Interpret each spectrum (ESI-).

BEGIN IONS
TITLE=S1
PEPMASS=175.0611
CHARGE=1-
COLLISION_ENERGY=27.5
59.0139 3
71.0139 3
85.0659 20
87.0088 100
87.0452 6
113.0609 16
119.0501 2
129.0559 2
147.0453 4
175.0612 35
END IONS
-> C7H11O5-; most likely C7H12O5 as [M-H]-. No structure assigned. Estimated probability 0.99.
Possible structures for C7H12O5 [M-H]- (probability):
- 3-ethyl-2-hydroxy-2-methylbutanedioic acid, CCC(C(=O)O)C(C)(O)C(=O)O, p=0.24
- 4,5-dihydroxy-2-oxoheptanoic acid, CCC(O)C(O)CC(=O)C(=O)O, p=0.10
- 2-hydroxy-2,3,3-trimethylbutanedioic acid, CC(C)(C(=O)O)C(C)(O)C(=O)O, p=0.07
- 2-Isopropylmalic acid, CC(C)C(O)(CC(=O)O)C(=O)O, p=0.04
- something else, p=0.55
Fragment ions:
- 175.0612 C7H11O5- precursor
- 113.0609 C6H9O2- (loss of CH2O3)
- 87.0452 C4H7O2- (loss of C3H4O3)
- 87.0088 C3H3O3- (loss of C4H8O2)
- 85.0659 C5H9O- (loss of C2H2O4)

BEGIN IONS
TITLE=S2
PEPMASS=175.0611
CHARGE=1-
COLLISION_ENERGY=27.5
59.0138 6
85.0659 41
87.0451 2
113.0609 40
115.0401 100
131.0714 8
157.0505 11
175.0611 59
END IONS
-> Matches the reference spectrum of 2-Isopropylmalic acid. Formula C7H12O5, ion [M-H]-, structure CC(C)C(O)(CC(=O)O)C(=O)O.
Fragment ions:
- 175.0611 C7H11O5- precursor
- 157.0505 C7H9O4- (loss of H2O)
- 131.0714 C6H11O3- (loss of CO2)
- 115.0401 C5H7O3- (loss of C2H4O2)
- 113.0609 C6H9O2- (loss of CH2O3)
- 85.0659 C5H9O- (loss of C2H2O4)
- 59.0138 C2H3O2- acetate or sugar cross-ring ion

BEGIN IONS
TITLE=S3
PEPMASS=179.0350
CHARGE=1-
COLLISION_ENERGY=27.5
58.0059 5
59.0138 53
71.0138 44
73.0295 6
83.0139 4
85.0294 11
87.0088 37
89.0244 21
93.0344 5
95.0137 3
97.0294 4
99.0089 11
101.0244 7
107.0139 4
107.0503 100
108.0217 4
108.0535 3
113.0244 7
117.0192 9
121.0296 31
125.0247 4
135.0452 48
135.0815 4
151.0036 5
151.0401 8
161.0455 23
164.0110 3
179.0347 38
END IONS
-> The ion is C9H7O4-. Estimated probability 0.99.
Fragment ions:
- 179.0347 C9H7O4- precursor
- 151.0401 C8H7O3- (loss of CO)
- 135.0452 C8H7O2- (loss of CO2)
- 121.0296 C7H5O2- (loss of C2H2O2)
- 113.0244 C5H5O3- (loss of C4H2O)
- 107.0503 C7H7O- (loss of C2O3)
- 99.0089 C4H3O3- (loss of C5H4O)
- 93.0344 C6H5O- (loss of C3H2O3)
- 87.0088 C3H3O3- (loss of C6H4O)
- 83.0139 C4H3O2- (loss of C5H4O2)
- 71.0138 C3H3O2-
- 59.0138 C2H3O2-

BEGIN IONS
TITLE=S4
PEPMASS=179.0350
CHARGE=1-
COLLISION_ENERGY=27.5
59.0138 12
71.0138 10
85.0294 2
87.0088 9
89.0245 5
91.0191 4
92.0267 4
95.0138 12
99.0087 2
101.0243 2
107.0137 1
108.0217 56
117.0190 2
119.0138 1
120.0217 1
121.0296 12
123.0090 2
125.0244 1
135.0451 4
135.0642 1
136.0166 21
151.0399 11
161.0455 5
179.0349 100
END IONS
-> The ion is C9H7O4-. Estimated probability 1.00.
Fragment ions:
- 179.0349 C9H7O4- precursor
- 151.0399 C8H7O3- (loss of CO)
- 136.0166 C7H4O3-•
- 135.0451 C8H7O2- (loss of CO2)
- 121.0296 C7H5O2- (loss of C2H2O2)
- 108.0217 C6H4O2-•
- 95.0138 C5H3O2- (loss of C4H4O2)
- 87.0088 C3H3O3- (loss of C6H4O)
- 71.0138 C3H3O2-
- 59.0138 C2H3O2-

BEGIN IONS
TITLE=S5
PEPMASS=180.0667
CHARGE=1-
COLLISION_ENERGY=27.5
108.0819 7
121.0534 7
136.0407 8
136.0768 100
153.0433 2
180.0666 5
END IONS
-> C9H10NO3-; most likely C9H11NO3 as [M-H]-. No structure assigned. Estimated probability 0.99.
Fragment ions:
- 180.0666 C9H10NO3- precursor
- 136.0768 C8H10NO- (loss of CO2)
- 136.0407 C7H6NO2- (loss of C2H4O)
- 108.0819 C7H10N- (loss of C2O3)

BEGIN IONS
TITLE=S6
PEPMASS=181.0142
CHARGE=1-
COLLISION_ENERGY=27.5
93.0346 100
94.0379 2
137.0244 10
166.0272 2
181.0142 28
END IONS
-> C8H5O5-; most likely C8H6O5 as [M-H]-. No structure assigned. Estimated probability 1.00.
Possible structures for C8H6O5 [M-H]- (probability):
- 2-hydroxyisophthalic acid, O=C(O)c1cccc(C(=O)O)c1O, p=0.22
- 4-Hydroxyisophthalic acid, O=C(O)c1ccc(O)c(C(=O)O)c1, p=0.19
- 5-Hydroxyisophthalic acid, O=C(O)c1cc(O)cc(C(=O)O)c1, p=0.15
- 3-Hydroxyphthalic acid, O=C(O)c1cccc(O)c1C(=O)O, p=0.13
- 4-hydroxyphthalic acid, O=C(O)c1ccc(O)cc1C(=O)O, p=0.07
- something else, p=0.24
Fragment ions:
- 181.0142 C8H5O5- precursor
- 137.0244 C7H5O3- (loss of CO2)
- 93.0346 C6H5O- (loss of C2O4)

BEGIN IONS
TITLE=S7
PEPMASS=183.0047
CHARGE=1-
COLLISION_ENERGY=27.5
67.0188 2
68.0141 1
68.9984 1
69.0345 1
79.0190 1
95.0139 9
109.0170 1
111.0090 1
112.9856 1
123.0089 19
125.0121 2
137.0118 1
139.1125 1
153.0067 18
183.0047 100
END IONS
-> [M-H]- of 2,4-Dinitrophenol (C6H4N2O5); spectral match. O=[N+]([O-])c1ccc(O)c([N+](=O)[O-])c1.
Fragment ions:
- 183.0047 C6H3N2O5- precursor
- 95.0139 C5H3O2- (loss of CN2O3)
- 79.0190 C5H3O-
- 68.9984 C3HO2-
- 68.0141 C3H2NO-
- 67.0188 C4H3O-

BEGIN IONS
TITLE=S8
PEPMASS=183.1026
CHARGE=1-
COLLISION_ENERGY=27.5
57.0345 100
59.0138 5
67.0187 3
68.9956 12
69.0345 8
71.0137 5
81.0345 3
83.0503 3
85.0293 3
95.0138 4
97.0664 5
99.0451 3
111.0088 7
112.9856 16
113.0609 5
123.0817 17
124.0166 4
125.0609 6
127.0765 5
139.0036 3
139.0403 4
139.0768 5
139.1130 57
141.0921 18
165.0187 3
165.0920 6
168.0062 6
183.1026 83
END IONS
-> The ion is C10H15O3-. Estimated probability 1.00.
Fragment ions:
- 183.1026 C10H15O3- precursor
- 165.0920 C10H13O2- (loss of H2O)
- 141.0921 C8H13O2- (loss of C2H2O)
- 139.1130 C9H15O- (loss of CO2)
- 139.0768 C8H11O2- (loss of C2H4O)
- 139.0403 C7H7O3- (loss of C3H8)
- 127.0765 C7H11O2- (loss of C3H4O)
- 125.0609 C7H9O2- (loss of C3H6O)
- 123.0817 C8H11O- (loss of C2H4O2)
- 113.0609 C6H9O2- (loss of C4H6O)
- 111.0088 C5H3O3- (loss of C5H12)
- 97.0664 C6H9O- (loss of C4H6O2)
- 71.0137 C3H3O2-
- 69.0345 C4H5O-
- 59.0138 C2H3O2-
- 57.0345 C3H5O-

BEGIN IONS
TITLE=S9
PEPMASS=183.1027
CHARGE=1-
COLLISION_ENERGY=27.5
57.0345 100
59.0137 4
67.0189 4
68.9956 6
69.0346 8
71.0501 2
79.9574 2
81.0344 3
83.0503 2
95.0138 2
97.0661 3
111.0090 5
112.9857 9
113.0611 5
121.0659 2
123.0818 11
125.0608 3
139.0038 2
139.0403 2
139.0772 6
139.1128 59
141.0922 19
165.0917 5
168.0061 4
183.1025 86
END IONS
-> The ion is C10H15O3-. Estimated probability 1.00.
Fragment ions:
- 183.1025 C10H15O3- precursor
- 165.0917 C10H13O2- (loss of H2O)
- 141.0922 C8H13O2- (loss of C2H2O)
- 139.1128 C9H15O- (loss of CO2)
- 139.0772 C8H11O2- (loss of C2H4O)
- 123.0818 C8H11O- (loss of C2H4O2)
- 113.0611 C6H9O2- (loss of C4H6O)
- 111.0090 C5H3O3- (loss of C5H12)
- 69.0346 C4H5O-
- 57.0345 C3H5O-

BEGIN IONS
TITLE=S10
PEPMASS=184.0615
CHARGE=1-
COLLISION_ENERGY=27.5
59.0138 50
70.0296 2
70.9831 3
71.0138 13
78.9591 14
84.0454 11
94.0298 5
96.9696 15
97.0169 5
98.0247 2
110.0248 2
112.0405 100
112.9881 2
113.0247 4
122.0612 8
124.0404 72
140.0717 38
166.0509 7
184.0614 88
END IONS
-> The ion is C8H10NO4-. Estimated probability 1.00.
Fragment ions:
- 184.0614 C8H10NO4- precursor
- 166.0509 C8H8NO3- (loss of H2O)
- 140.0717 C7H10NO2- (loss of CO2)
- 124.0404 C6H6NO2- (loss of C2H4O2)
- 122.0612 C7H8NO- (loss of CH2O3)
- 113.0247 C5H5O3- (loss of C3H5NO)
- 112.0405 C5H6NO2- (loss of C3H4O2)
- 94.0298 C5H4NO- (loss of C3H6O3)
- 84.0454 C4H6NO-
- 71.0138 C3H3O2-
- 59.0138 C2H3O2-

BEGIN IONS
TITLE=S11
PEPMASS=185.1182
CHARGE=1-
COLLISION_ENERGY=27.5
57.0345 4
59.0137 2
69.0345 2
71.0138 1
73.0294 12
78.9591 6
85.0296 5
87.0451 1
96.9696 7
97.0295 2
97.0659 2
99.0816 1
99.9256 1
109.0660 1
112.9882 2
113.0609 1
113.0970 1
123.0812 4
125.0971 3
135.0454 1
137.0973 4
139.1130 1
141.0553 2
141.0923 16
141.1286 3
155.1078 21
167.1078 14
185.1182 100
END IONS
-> The ion is C10H17O3-. Estimated probability 1.00.
Fragment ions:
- 185.1182 C10H17O3- precursor
- 167.1078 C10H15O2- (loss of H2O)
- 155.1078 C9H15O2- (loss of CH2O)
- 141.1286 C9H17O- (loss of CO2)
- 141.0923 C8H13O2- (loss of C2H4O)
- 141.0553 C7H9O3- (loss of C3H8)
- 139.1130 C9H15O- (loss of CH2O2)
- 137.0973 C9H13O- (loss of CH4O2)
- 125.0971 C8H13O- (loss of C2H4O2)
- 123.0812 C8H11O- (loss of C2H6O2)
- 113.0970 C7H13O- (loss of C3H4O2)
- 113.0609 C6H9O2- (loss of C4H8O)
- 109.0660 C7H9O- (loss of C3H8O2)
- 99.0816 C6H11O- (loss of C4H6O2)
- 97.0659 C6H9O- (loss of C4H8O2)
- 97.0295 C5H5O2- (loss of C5H12O)
- 87.0451 C4H7O2- (loss of C6H10O)
- 85.0296 C4H5O2-
- 73.0294 C3H5O2-
- 71.0138 C3H3O2-
- 69.0345 C4H5O-
- 59.0137 C2H3O2-
- 57.0345 C3H5O-

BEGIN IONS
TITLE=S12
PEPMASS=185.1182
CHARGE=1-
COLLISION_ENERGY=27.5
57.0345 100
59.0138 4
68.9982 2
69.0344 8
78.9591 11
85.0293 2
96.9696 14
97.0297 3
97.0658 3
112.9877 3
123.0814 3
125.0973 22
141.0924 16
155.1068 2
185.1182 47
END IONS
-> The ion is C10H17O3-. Estimated probability 0.99.
Fragment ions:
- 185.1182 C10H17O3- precursor
- 141.0924 C8H13O2- (loss of C2H4O)
- 125.0973 C8H13O- (loss of C2H4O2)
- 69.0344 C4H5O-
- 59.0138 C2H3O2-
- 57.0345 C3H5O-

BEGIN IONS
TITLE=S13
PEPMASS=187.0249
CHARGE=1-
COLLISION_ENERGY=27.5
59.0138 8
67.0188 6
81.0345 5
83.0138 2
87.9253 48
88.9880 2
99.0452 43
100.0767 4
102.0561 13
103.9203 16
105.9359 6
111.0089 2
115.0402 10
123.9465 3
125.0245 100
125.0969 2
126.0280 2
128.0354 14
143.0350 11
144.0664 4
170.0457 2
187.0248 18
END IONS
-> C7H7O6-; most likely C7H8O6 as [M-H]-. No structure assigned. Estimated probability 0.91.
Fragment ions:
- 187.0248 C7H7O6- precursor
- 143.0350 C6H7O4- (loss of CO2)
- 125.0245 C6H5O3- (loss of CH2O3)
- 115.0402 C5H7O3- (loss of C2O3)
- 99.0452 C5H7O2- (loss of C2O4)
- 81.0345 C5H5O-
- 67.0188 C4H3O-
- 59.0138 C2H3O2-

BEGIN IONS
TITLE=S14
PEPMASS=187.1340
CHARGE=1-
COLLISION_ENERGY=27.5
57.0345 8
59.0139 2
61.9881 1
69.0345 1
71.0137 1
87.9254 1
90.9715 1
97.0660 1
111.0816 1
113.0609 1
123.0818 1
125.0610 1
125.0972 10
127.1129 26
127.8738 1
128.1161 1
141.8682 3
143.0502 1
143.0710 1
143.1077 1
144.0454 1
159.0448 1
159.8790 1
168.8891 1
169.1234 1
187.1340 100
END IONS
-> The ion is C10H19O3-. Estimated probability 0.98.
Fragment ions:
- 187.1340 C10H19O3- precursor
- 127.1129 C8H15O- (loss of C2H4O2)
- 125.0972 C8H13O- (loss of C2H6O2)
- 97.0660 C6H9O- (loss of C4H10O2)
- 59.0139 C2H3O2-
- 57.0345 C3H5O-

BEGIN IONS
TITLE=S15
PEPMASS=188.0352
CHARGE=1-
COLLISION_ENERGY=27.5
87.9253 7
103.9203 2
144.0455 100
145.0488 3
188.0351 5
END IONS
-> C10H6NO3-; most likely C10H7NO3 as [M-H]-. No structure assigned. Estimated probability 0.98.
Possible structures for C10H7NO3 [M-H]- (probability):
- Kynurenic acid, O=C(O)c1cc(=O)c2ccccc2[nH]1, p=0.17
- something else, p=0.83
Fragment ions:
- 188.0351 C10H6NO3- precursor
- 144.0455 C9H6NO- (loss of CO2)

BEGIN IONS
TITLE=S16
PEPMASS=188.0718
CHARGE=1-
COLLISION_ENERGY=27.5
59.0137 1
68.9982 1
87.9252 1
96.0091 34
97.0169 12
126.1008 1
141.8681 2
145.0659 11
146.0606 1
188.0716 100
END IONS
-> The ion is C11H10NO2-. Estimated probability 1.00.
Fragment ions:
- 188.0716 C11H10NO2- precursor
- 145.0659 C10H9O- (loss of HNCO)
- 97.0169 C4H3NO2-•
- 96.0091 C4H2NO2- (loss of C7H8)

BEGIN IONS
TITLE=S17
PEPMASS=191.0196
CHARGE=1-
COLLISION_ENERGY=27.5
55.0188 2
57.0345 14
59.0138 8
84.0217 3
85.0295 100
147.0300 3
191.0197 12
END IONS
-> C6H7O7-; most likely C6H8O7 as [M-H]-. No structure assigned. Estimated probability 0.96.
Possible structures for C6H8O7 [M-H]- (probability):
- galactaro-1,5-lactone, O=C1OC(C(=O)O)C(O)C(O)C1O, p=0.34
- Glucaro-1,4-lactone, O=C1OC(C(O)C(=O)O)C(O)C1O, p=0.20
- something else, p=0.46
Fragment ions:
- 191.0197 C6H7O7- precursor
- 85.0295 C4H5O2-
- 59.0138 C2H3O2-
- 57.0345 C3H5O-

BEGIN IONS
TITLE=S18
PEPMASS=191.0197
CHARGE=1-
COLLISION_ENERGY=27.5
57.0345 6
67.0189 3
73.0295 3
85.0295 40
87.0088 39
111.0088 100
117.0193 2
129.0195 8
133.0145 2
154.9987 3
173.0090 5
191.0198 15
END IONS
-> Neutral formula C6H8O7 ([M-H]-); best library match Citric acid, SMILES O=C(O)CC(O)(CC(=O)O)C(=O)O.
Fragment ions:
- 191.0198 C6H7O7- precursor
- 173.0090 C6H5O6- (loss of H2O)
- 129.0195 C5H5O4- (loss of CH2O3)
- 111.0088 C5H3O3- (loss of CH4O4)
- 87.0088 C3H3O3-
- 85.0295 C4H5O2-
- 57.0345 C3H5O-

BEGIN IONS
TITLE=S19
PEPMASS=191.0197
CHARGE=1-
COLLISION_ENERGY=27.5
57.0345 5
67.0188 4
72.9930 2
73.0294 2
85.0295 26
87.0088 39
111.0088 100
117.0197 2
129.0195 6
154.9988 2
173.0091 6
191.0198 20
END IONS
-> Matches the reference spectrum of Citric acid. Formula C6H8O7, ion [M-H]-, structure O=C(O)CC(O)(CC(=O)O)C(=O)O. Stereochemistry is not determined.
Fragment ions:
- 191.0198 C6H7O7- precursor
- 173.0091 C6H5O6- (loss of H2O)
- 129.0195 C5H5O4- (loss of CH2O3)
- 111.0088 C5H3O3- (loss of CH4O4)
- 87.0088 C3H3O3-
- 85.0295 C4H5O2-
- 57.0345 C3H5O-

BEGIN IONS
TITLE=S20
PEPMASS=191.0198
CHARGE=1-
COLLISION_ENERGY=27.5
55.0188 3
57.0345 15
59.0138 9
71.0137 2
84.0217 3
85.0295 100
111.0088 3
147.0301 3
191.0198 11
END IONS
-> C6H7O7-; most likely C6H8O7 as [M-H]-. No structure assigned. Estimated probability 0.95.
Possible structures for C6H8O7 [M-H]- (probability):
- Citric acid, O=C(O)CC(O)(CC(=O)O)C(=O)O, p=0.21
- galactaro-1,5-lactone, O=C1OC(C(=O)O)C(O)C(O)C1O, p=0.21
- Glucaro-1,4-lactone, O=C1OC(C(O)C(=O)O)C(O)C1O, p=0.18
- 2,3,4,5-tetrahydroxy-6-oxohex-2-enoic acid, O=CC(O)C(O)C(O)=C(O)C(=O)O, p=0.07
- something else, p=0.33
Fragment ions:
- 191.0198 C6H7O7- precursor
- 85.0295 C4H5O2-
- 59.0138 C2H3O2-
- 57.0345 C3H5O-

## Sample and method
Organism listed for the study: Begonia cucullata
Acquired on: Q Exactive
Data set: Reference metabolome of Begonia cucullata, several tissues, redundant spectra removed
